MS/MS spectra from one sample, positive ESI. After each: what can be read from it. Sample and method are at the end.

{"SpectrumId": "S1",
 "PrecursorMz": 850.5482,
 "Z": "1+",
 "msms": [[79.055,53,"C6H7+"],[81.070,179,"C6H9+"],[83.086,107,"C6H11+"],[91.054,41,"C7H7+"],[93.070,135,"C7H9+"],[95.086,209,"C7H11+"],[107.086,40,"C8H11+"],[109.101,91,"C8H13+"],[121.101,129,"C9H13+"],[123.117,26],[135.117,24],[165.100,22],[184.074,44],[209.983,24],[239.237,51,"C16H31O+"],[243.213,24],[573.489,999,"C37H65O4+"],[644.834,27]]}
Result: [M+NH4]+ of PI 34:3, C43H77O13P (rule-based lipid annotation). Only the total of carbons and double bonds is known. Eluted at 4.9 min.

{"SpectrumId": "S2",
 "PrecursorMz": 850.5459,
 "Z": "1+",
 "msms": [[79.054,30],[81.070,147,"C6H9+"],[83.086,36],[85.101,31],[91.054,22],[93.070,102,"C7H9+"],[95.086,190,"C7H11+"],[105.070,24],[107.086,56,"C8H11+"],[109.101,80,"C8H13+"],[119.086,36],[121.102,76,"C9H13+"],[123.117,29],[131.086,20],[133.101,26],[135.118,21],[184.074,38],[573.488,999,"C37H65O4+"]]}
Result: phosphatidylinositol; PI 34:3; C43H77O13P; [M+NH4]+. Sum composition; the individual chains are not resolved. Eluted at 5.0 min.

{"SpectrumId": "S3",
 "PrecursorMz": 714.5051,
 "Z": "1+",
 "msms": [[79.055,69,"C6H7+"],[81.070,198,"C6H9+"],[83.086,64,"C6H11+"],[85.101,59,"C6H13+"],[93.070,146,"C7H9+"],[95.086,227,"C7H11+"],[107.085,103,"C8H11+"],[109.101,119,"C8H13+"],[119.086,73,"C9H11+"],[121.101,128,"C9H13+"],[125.060,87,"C7H9O2+"],[131.086,33],[133.101,62,"C10H13+"],[135.117,64,"C10H15+"],[163.112,132,"C11H15O+"],[181.123,409,"C11H17O2+"],[262.253,79,"C18H32N+"],[573.489,999,"C37H65O4+"]]}
Result: Fragments are those of a phosphatidylethanolamine. Mass fits PE 34:3, C39H72NO8P, as [M+H]+. Eluted at 5.1 min.

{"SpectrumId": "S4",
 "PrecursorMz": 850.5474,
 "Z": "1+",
 "msms": [[79.055,81,"C6H7+"],[81.070,183,"C6H9+"],[83.086,77,"C6H11+"],[85.101,66,"C6H13+"],[91.054,29],[93.070,137,"C7H9+"],[95.086,169,"C7H11+"],[97.101,50,"C7H13+"],[105.070,25],[107.086,77,"C8H11+"],[109.101,100,"C8H13+"],[119.086,28],[121.102,74,"C9H13+"],[123.117,20],[135.117,48,"C10H15+"],[184.073,88],[239.238,21],[573.489,999,"C37H65O4+"]]}
Result: PI 34:3, C43H77O13P, [M+NH4]+; phosphatidylinositol by its class-specific fragments. Eluted at 5.1 min.

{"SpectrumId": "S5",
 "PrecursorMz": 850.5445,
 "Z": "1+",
 "msms": [[79.054,76,"C6H7+"],[81.070,138,"C6H9+"],[83.086,48,"C6H11+"],[85.101,68,"C6H13+"],[91.054,46,"C7H7+"],[93.070,119,"C7H9+"],[95.086,183,"C7H11+"],[97.101,42,"C7H13+"],[105.070,41,"C8H9+"],[107.086,51,"C8H11+"],[109.101,76,"C8H13+"],[119.086,24],[121.102,64,"C9H13+"],[123.117,25],[135.117,62,"C10H15+"],[184.074,56],[313.274,47,"C19H37O3+"],[573.489,999,"C37H65O4+"]]}
Result: Fragments are those of a phosphatidylinositol. Mass fits PI 34:3, C43H77O13P, as [M+NH4]+. Eluted at 5.1 min.

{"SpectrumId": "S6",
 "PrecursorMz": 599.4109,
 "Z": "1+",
 "msms": [[93.070,315,"C7H9+"],[105.070,369,"C8H9+"],[107.086,446,"C8H11+"],[119.086,546,"C9H11+"],[121.101,605,"C9H13+"],[133.101,362,"C10H13+"],[143.086,381,"C11H11+"],[145.101,462,"C11H13+"],[157.102,469,"C12H13+"],[159.117,339,"C12H15+"],[165.091,577,"C10H13O2+"],[167.107,417,"C10H15O2+"],[171.117,392,"C13H15+"],[183.117,278,"C14H15+"],[221.154,717,"C14H21O2+"],[233.154,688,"C15H21O2+"],[507.348,935,"C33H47O4+"],[599.410,999,"C40H55O4+ (precursor)"]]}
Result: Ion formula C40H55O4+; adduct and structure open. Class: Prenol lipids. Estimated probability 0.99. Eluted at 5.1 min.

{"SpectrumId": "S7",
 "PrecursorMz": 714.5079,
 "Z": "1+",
 "msms": [[79.055,112,"C6H7+"],[81.070,224,"C6H9+"],[83.086,79,"C6H11+"],[85.101,80,"C6H13+"],[93.070,129,"C7H9+"],[95.086,234,"C7H11+"],[105.070,43,"C8H9+"],[107.086,82,"C8H11+"],[109.101,135,"C8H13+"],[119.086,43,"C9H11+"],[121.101,89,"C9H13+"],[123.116,30],[133.101,51,"C10H13+"],[135.117,76,"C10H15+"],[163.112,58,"C11H15O+"],[181.123,91,"C11H17O2+"],[262.253,49,"C18H32N+"],[573.489,999,"C37H65O4+"]]}
Result: PE 34:3, C39H72NO8P, [M+H]+; phosphatidylethanolamine by its class-specific fragments. Only the total of carbons and double bonds is known. Eluted at 5.1 min.

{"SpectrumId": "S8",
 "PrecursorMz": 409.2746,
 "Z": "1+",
 "msms": [[81.070,646,"C6H9+"],[91.055,383,"C7H7+"],[93.070,884,"C7H9+"],[95.049,987,"C6H7O+"],[95.086,481,"C7H11+"],[105.070,921,"C8H9+"],[107.086,661,"C8H11+"],[119.086,759,"C9H11+"],[121.101,780,"C9H13+"],[131.086,462,"C10H11+"],[133.101,539,"C10H13+"],[143.086,473,"C11H11+"],[145.101,787,"C11H13+"],[157.101,852,"C12H13+"],[159.117,627,"C12H15+"],[167.107,999,"C10H15O2+"],[169.101,443,"C13H13+"],[171.117,450,"C13H15+"]]}
Result: Ion formula C27H37O3+; adduct and structure open. Estimated probability 0.97. Eluted at 5.1 min.

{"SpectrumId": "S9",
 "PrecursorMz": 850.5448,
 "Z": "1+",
 "msms": [[79.055,101,"C6H7+"],[81.070,156,"C6H9+"],[83.086,84,"C6H11+"],[85.101,55,"C6H13+"],[91.054,48,"C7H7+"],[93.070,115,"C7H9+"],[95.086,206,"C7H11+"],[97.102,35],[105.070,39],[107.086,80,"C8H11+"],[109.101,120,"C8H13+"],[119.086,33],[121.101,79,"C9H13+"],[133.101,33],[135.117,42,"C10H15+"],[184.073,147],[313.274,33],[573.489,999,"C37H65O4+"]]}
Result: phosphatidylinositol; PI 34:3; C43H77O13P; [M+NH4]+. Eluted at 5.2 min.

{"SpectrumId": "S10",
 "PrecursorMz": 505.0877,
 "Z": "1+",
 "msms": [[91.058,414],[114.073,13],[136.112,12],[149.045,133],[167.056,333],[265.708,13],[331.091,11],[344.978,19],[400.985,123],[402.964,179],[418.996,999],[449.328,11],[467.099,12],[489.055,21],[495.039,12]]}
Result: Unassigned. Eluted at 5.2 min.

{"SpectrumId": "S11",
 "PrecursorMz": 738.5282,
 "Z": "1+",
 "msms": [[81.070,88,"C6H9+"],[83.086,172,"C6H11+"],[85.101,70,"C6H13+"],[86.097,14],[93.070,15],[95.086,131,"C7H11+"],[97.101,178,"C7H13+"],[109.101,66,"C8H13+"],[111.117,49,"C8H15+"],[123.117,18],[125.000,10],[184.074,145],[239.238,58,"C16H31O+"],[311.258,13],[313.273,14],[549.488,999,"C35H65O4+"],[597.483,58]]}
Result: phosphatidylglycerol (or its isomer BMP); PG 32:1; C38H73O10P; [M+NH4]+. Eluted at 5.2 min.

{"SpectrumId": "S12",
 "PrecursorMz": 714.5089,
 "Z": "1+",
 "msms": [[79.055,101,"C6H7+"],[81.070,158,"C6H9+"],[83.086,67,"C6H11+"],[85.101,67,"C6H13+"],[91.054,51,"C7H7+"],[93.070,142,"C7H9+"],[95.086,220,"C7H11+"],[97.101,51,"C7H13+"],[105.070,39],[107.086,89,"C8H11+"],[109.101,96,"C8H13+"],[121.101,98,"C9H13+"],[123.117,41,"C9H15+"],[135.117,61,"C10H15+"],[181.123,51,"C11H17O2+"],[184.074,41],[239.238,39],[573.489,999,"C37H65O4+"]]}
Result: Lipid: PE 34:3 (C39H72NO8P, [M+H]+). Eluted at 5.2 min.

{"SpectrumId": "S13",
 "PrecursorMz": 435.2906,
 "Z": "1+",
 "msms": [[81.070,56,"C6H9+"],[91.055,39],[93.070,20],[95.086,50,"C7H11+"],[107.086,57,"C8H11+"],[109.065,169,"C7H9O+"],[109.101,999,"C8H13+"],[119.086,479,"C9H11+"],[127.112,93,"C8H15O+"],[135.081,48,"C9H11O+"],[143.086,36],[145.101,33],[157.101,64,"C12H13+"],[169.101,48,"C13H13+"],[183.117,57,"C14H15+"],[223.149,36],[265.159,41,"C19H21O+"],[435.289,61,"C29H39O3+ (precursor)"]]}
Result: Ion formula C29H39O3+; adduct and structure open. Estimated probability 0.94. Eluted at 5.2 min.

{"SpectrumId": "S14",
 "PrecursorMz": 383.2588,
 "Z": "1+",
 "msms": [[93.070,781,"C7H9+"],[95.086,435,"C7H11+"],[105.070,535,"C8H9+"],[107.086,535,"C8H11+"],[109.101,334,"C8H13+"],[119.086,639,"C9H11+"],[121.101,487,"C9H13+"],[131.086,339,"C10H11+"],[145.101,619,"C11H13+"],[147.081,475,"C10H11O+"],[151.076,588,"C9H11O2+"],[157.101,749,"C12H13+"],[165.091,760,"C10H13O2+"],[175.112,340,"C12H15O+"],[185.133,336,"C14H17+"],[203.143,424,"C14H19O+"],[221.154,999,"C14H21O2+"],[383.259,642,"C25H35O3+ (precursor)"]]}
Result: Ion C25H35O3+, likely [M+H]+ of C25H34O3; structure open. Estimated probability 0.73. Eluted at 5.3 min.
Chance of each structure for C25H34O3 [M+H]+: 5,6-epoxy-3-hydroxy-5,6-dihydro-12'-apo-beta-caroten-12'-al, CC(C=O)=CC=CC=C(C)C=CC=C(C)C=CC12OC1(C)CC(O)CC2(C)C (25%); CC(C=O)=CC=CC=C(C)C=CC=C(C)C=C=C1C(C)(C)CC(O)CC1(C)O (4%); CC(C=CC=C(C)C=CC1=C(C)C(=O)C(O)CC1(C)C)=CC=CC=C(C)CO (in silico) (3%); other (68%)

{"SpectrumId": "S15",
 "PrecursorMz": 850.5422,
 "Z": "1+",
 "msms": [[79.055,92,"C6H7+"],[81.070,146,"C6H9+"],[83.086,71,"C6H11+"],[85.101,54,"C6H13+"],[86.097,76],[91.054,39],[93.070,131,"C7H9+"],[95.086,186,"C7H11+"],[105.070,39],[107.086,66,"C8H11+"],[109.101,124,"C8H13+"],[121.102,87,"C9H13+"],[123.117,41,"C9H15+"],[135.117,54,"C10H15+"],[184.074,363,"C5H15NO4P+"],[313.274,39],[573.489,999,"C37H65O4+"],[667.454,140,"C34H68O10P+"]]}
Result: Ion formula C43H81NO13P+; adduct and structure open. Class: Glycerophospholipids. Estimated probability 0.99. Eluted at 5.3 min.

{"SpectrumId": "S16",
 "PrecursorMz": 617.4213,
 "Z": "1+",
 "msms": [[83.086,546,"C6H11+"],[93.070,379,"C7H9+"],[95.086,454,"C7H11+"],[97.065,500,"C6H9O+"],[105.070,471,"C8H9+"],[107.086,628,"C8H11+"],[119.086,595,"C9H11+"],[121.101,540,"C9H13+"],[123.080,340,"C8H11O+"],[133.101,490,"C10H13+"],[139.112,414,"C9H15O+"],[145.102,637,"C11H13+"],[157.102,422,"C12H13+"],[159.117,362,"C12H15+"],[163.112,457,"C11H15O+"],[181.123,999,"C11H17O2+"],[221.154,665,"C14H21O2+"],[617.420,299,"C40H57O5+ (precursor)"]]}
Result: Ion C40H57O5+, likely [M+H]+ of C40H56O5; structure open. Class: Prenol lipids. Estimated probability 0.86. Eluted at 5.3 min.

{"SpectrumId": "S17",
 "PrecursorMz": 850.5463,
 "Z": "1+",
 "msms": [[79.055,68,"C6H7+"],[81.070,144,"C6H9+"],[83.086,70,"C6H11+"],[85.101,55,"C6H13+"],[86.097,75],[93.070,112,"C7H9+"],[95.086,196,"C7H11+"],[107.086,68,"C8H11+"],[109.102,75,"C8H13+"],[119.086,37],[121.101,90,"C9H13+"],[131.086,37],[135.117,37],[184.074,379,"C5H15NO4P+"],[313.274,36],[573.489,999,"C37H65O4+"],[667.455,82],[791.448,39]]}
Result: Ion formula C43H81NO13P+; adduct and structure open. Estimated probability 0.99. Eluted at 5.3 min.

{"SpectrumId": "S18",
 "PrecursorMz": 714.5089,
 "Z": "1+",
 "msms": [[79.055,81,"C6H7+"],[81.070,176,"C6H9+"],[83.086,69,"C6H11+"],[85.101,71,"C6H13+"],[91.054,40],[93.070,125,"C7H9+"],[95.086,217,"C7H11+"],[97.101,48,"C7H13+"],[105.070,36],[107.086,76,"C8H11+"],[109.101,114,"C8H13+"],[119.086,31],[121.101,90,"C9H13+"],[123.117,47,"C9H15+"],[133.102,40],[135.117,48,"C10H15+"],[239.237,38],[573.489,999,"C37H65O4+"]]}
Result: [M+H]+ of PE 34:3, C39H72NO8P (rule-based lipid annotation). Eluted at 5.3 min.

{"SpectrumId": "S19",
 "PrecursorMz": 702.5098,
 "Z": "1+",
 "msms": [[79.055,92,"C6H7+"],[81.070,177,"C6H9+"],[83.086,71,"C6H11+"],[85.101,75,"C6H13+"],[91.054,41,"C7H7+"],[93.070,132,"C7H9+"],[95.086,201,"C7H11+"],[97.101,40,"C7H13+"],[105.070,40,"C8H9+"],[107.086,75,"C8H11+"],[109.101,116,"C8H13+"],[119.086,41,"C9H11+"],[121.101,96,"C9H13+"],[123.117,53,"C9H15+"],[135.117,70,"C10H15+"],[169.026,90,"C4H10O5P+"],[184.074,208,"C5H15NO4P+"],[573.489,999,"C37H65O4+"]]}
Result: Ion formula C38H73NO8P+; adduct and structure open. Class: Glycerophospholipids. Estimated probability 0.99. Eluted at 5.3 min.

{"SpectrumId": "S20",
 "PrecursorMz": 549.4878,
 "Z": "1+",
 "msms": [[81.070,273,"C6H9+"],[83.086,527,"C6H11+"],[85.101,213,"C6H13+"],[93.070,17],[95.086,338,"C7H11+"],[97.101,465,"C7H13+"],[109.101,130,"C8H13+"],[111.117,150,"C8H15+"],[121.101,22,"C9H13+"],[123.117,100,"C9H15+"],[125.133,62,"C9H17+"],[135.117,18],[137.132,28,"C10H17+"],[236.160,15],[237.222,21],[239.238,72,"C16H31O+"],[549.488,999,"C35H65O4+ (precursor)"]]}
Result: Ion formula C35H65O4+; adduct and structure open. Estimated probability 0.99. Eluted at 5.3 min.

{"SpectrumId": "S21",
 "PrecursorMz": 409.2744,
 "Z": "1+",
 "msms": [[81.070,252,"C6H9+"],[93.070,413,"C7H9+"],[95.049,345,"C6H7O+"],[95.086,257,"C7H11+"],[105.070,445,"C8H9+"],[107.086,244,"C8H11+"],[119.086,402,"C9H11+"],[121.065,200,"C8H9O+"],[133.101,235,"C10H13+"],[145.101,445,"C11H13+"],[147.081,192,"C10H11O+"],[147.117,247,"C11H15+"],[151.076,263,"C9H11O2+"],[157.102,263,"C12H13+"],[165.091,626,"C10H13O2+"],[203.143,262,"C14H19O+"],[221.154,999,"C14H21O2+"],[409.275,292,"C27H37O3+ (precursor)"]]}
Result: Ion formula C27H37O3+; adduct and structure open. Class: Prenol lipids. Estimated probability 0.99. Eluted at 5.4 min.

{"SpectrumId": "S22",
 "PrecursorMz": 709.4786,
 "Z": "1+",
 "msms": [[79.054,90,"C6H7+"],[81.070,289,"C6H9+"],[83.086,62,"C6H11+"],[93.070,174,"C7H9+"],[95.086,247,"C7H11+"],[107.086,60,"C8H11+"],[109.101,145,"C8H13+"],[119.086,42,"C9H11+"],[121.101,150,"C9H13+"],[123.117,52,"C9H15+"],[133.101,58,"C10H13+"],[134.982,840,"CH5NaO4P+"],[135.117,59,"C10H15+"],[184.074,78],[263.240,43],[575.500,157,"C35H68NaO4+"],[597.486,999],[709.477,182,"C38H71NaO8P+ (precursor)"]]}
Result: Ion C38H71NaO8P+, likely [M+Na]+ of C38H71O8P; structure open. Estimated probability 0.96. Eluted at 5.4 min.
Chance of each structure for C38H71O8P [M+Na]+: CCCCCC=CCC=CCCCCCCCC(=O)OC(COC(=O)CCCCCCCCCCCCCCC)COP(=O)(O)OC (30%); CCCCCC=CCC=CCCCCCCCC(=O)OCC(COP(=O)(O)OC)OC(=O)CCCCCCCCCCCCCCC (in silico) (5%); CCCCCCC=CCC=CCCCCCCCC(=O)OC(COC(=O)CCCCCCCCCCCCCC)COP(=O)(O)OC (4%); CCCCCC=CCC=CCCCCCCCCCC(=O)OC(COC(=O)CCCCCCCCCCCCC)COP(=O)(O)OC (3%); other (58%)

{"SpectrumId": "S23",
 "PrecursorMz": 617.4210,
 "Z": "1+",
 "msms": [[83.086,999,"C6H11+"],[93.070,343,"C7H9+"],[95.086,325,"C7H11+"],[97.065,347,"C6H9O+"],[105.070,416,"C8H9+"],[107.086,835,"C8H11+"],[119.086,554,"C9H11+"],[121.101,471,"C9H13+"],[125.096,362,"C8H13O+"],[131.086,331,"C10H11+"],[133.101,369,"C10H13+"],[143.086,323,"C11H11+"],[145.101,488,"C11H13+"],[157.101,641,"C12H13+"],[171.117,343,"C13H15+"],[197.133,306,"C15H17+"],[209.133,413,"C16H17+"],[233.154,298,"C15H21O2+"]]}
Result: Tentative composition C40H57O5+. Class: Prenol lipids. Estimated probability 0.81. Eluted at 5.4 min.

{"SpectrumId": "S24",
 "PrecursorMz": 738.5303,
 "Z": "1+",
 "msms": [[81.070,95,"C6H9+"],[83.086,171,"C6H11+"],[85.101,53,"C6H13+"],[86.097,28],[93.070,17],[95.086,142,"C7H11+"],[97.101,158,"C7H13+"],[109.101,67,"C8H13+"],[111.117,59,"C8H15+"],[121.102,14],[123.117,50,"C9H15+"],[184.074,205,"C5H15NO4P+"],[239.238,42,"C16H31O+"],[304.264,30],[311.259,35],[313.274,45,"C19H37O3+"],[549.488,999,"C35H65O4+"],[597.490,43]]}
Result: Ion formula C38H77NO10P+; adduct and structure open. Class: Glycerophospholipids. Estimated probability 0.98. Eluted at 5.4 min.

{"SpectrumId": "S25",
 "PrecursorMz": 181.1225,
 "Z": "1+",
 "msms": [[79.055,29],[81.034,28],[81.070,26],[83.049,338,"C5H7O+"],[93.070,22],[95.049,89,"C6H7O+"],[97.065,153,"C6H9O+"],[107.086,40,"C8H11+"],[111.969,28],[116.972,39],[119.086,17],[121.065,17],[121.101,78,"C9H13+"],[125.060,886,"C7H9O2+"],[135.117,40,"C10H15+"],[145.101,83,"C11H13+"],[163.112,999,"C11H15O+"],[181.122,426,"C11H17O2+ (precursor)"]]}
Result: Ion formula C11H17O2+; adduct and structure open. Possibly formed in the source. Estimated probability 1.00. Eluted at 5.4 min.

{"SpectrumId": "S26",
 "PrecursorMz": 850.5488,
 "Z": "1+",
 "msms": [[79.054,85,"C6H7+"],[81.070,128,"C6H9+"],[83.086,60,"C6H11+"],[85.101,65,"C6H13+"],[86.097,46],[93.070,127,"C7H9+"],[95.086,167,"C7H11+"],[97.101,22],[105.070,39],[107.086,67,"C8H11+"],[109.102,64,"C8H13+"],[119.086,34],[121.101,91,"C9H13+"],[123.117,36],[133.101,48,"C10H13+"],[135.117,54,"C10H15+"],[184.074,499,"C5H15NO4P+"],[573.489,999,"C37H65O4+"]]}
Result: Ion formula C43H81NO13P+; adduct and structure open. Class: Glycerophospholipids. Estimated probability 0.99. Eluted at 5.4 min.

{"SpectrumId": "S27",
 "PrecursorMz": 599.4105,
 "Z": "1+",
 "msms": [[83.086,574,"C6H11+"],[93.070,589,"C7H9+"],[95.086,538,"C7H11+"],[97.065,591,"C6H9O+"],[105.070,568,"C8H9+"],[107.086,999,"C8H11+"],[119.086,718,"C9H11+"],[121.101,912,"C9H13+"],[133.101,525,"C10H13+"],[139.112,516,"C9H15O+"],[145.101,678,"C11H13+"],[157.102,781,"C12H13+"],[167.107,630,"C10H15O2+"],[181.123,472,"C11H17O2+"],[197.133,476,"C15H17+"],[209.133,563,"C16H17+"],[221.154,521,"C14H21O2+"],[233.154,719,"C15H21O2+"]]}
Result: Ion formula C40H55O4+; adduct and structure open. Class: Prenol lipids. Estimated probability 0.91. Eluted at 5.4 min.

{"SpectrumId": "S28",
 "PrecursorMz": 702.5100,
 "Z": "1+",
 "msms": [[79.055,91,"C6H7+"],[81.070,183,"C6H9+"],[83.086,67,"C6H11+"],[85.101,69,"C6H13+"],[91.054,42,"C7H7+"],[93.070,140,"C7H9+"],[95.086,208,"C7H11+"],[97.101,47,"C7H13+"],[107.086,73,"C8H11+"],[109.101,120,"C8H13+"],[119.086,49,"C9H11+"],[121.101,88,"C9H13+"],[123.117,48,"C9H15+"],[135.117,63,"C10H15+"],[169.026,90,"C4H10O5P+"],[184.074,102,"C5H15NO4P+"],[313.274,40],[573.489,999,"C37H65O4+"]]}
Result: Ion formula C38H73NO8P+; adduct and structure open. Estimated probability 0.99. Eluted at 5.4 min.

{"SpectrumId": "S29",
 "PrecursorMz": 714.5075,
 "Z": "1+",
 "msms": [[79.055,116,"C6H7+"],[81.070,235,"C6H9+"],[83.086,91,"C6H11+"],[85.101,85,"C6H13+"],[91.054,57,"C7H7+"],[93.070,177,"C7H9+"],[95.086,263,"C7H11+"],[105.070,67,"C8H9+"],[107.086,110,"C8H11+"],[109.101,130,"C8H13+"],[119.086,61,"C9H11+"],[121.101,124,"C9H13+"],[123.117,67,"C9H15+"],[133.101,58,"C10H13+"],[135.117,77,"C10H15+"],[184.074,51,"C5H15NO4P+"],[335.258,58,"C21H35O3+"],[573.489,999,"C37H65O4+"]]}
Result: Ion formula C39H73NO8P+; adduct and structure open. Estimated probability 1.00. Eluted at 5.4 min.

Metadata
Organism: Cucumis melo (melon)
Mass spectrometer: Q Exactive
Run details: material: leaves; treatment: co-inoculation Pseudomonas chlororaphis 1606 + Bacillus subtilis triple mutant; time: 5 days
Dataset: bacterized leaves
Repository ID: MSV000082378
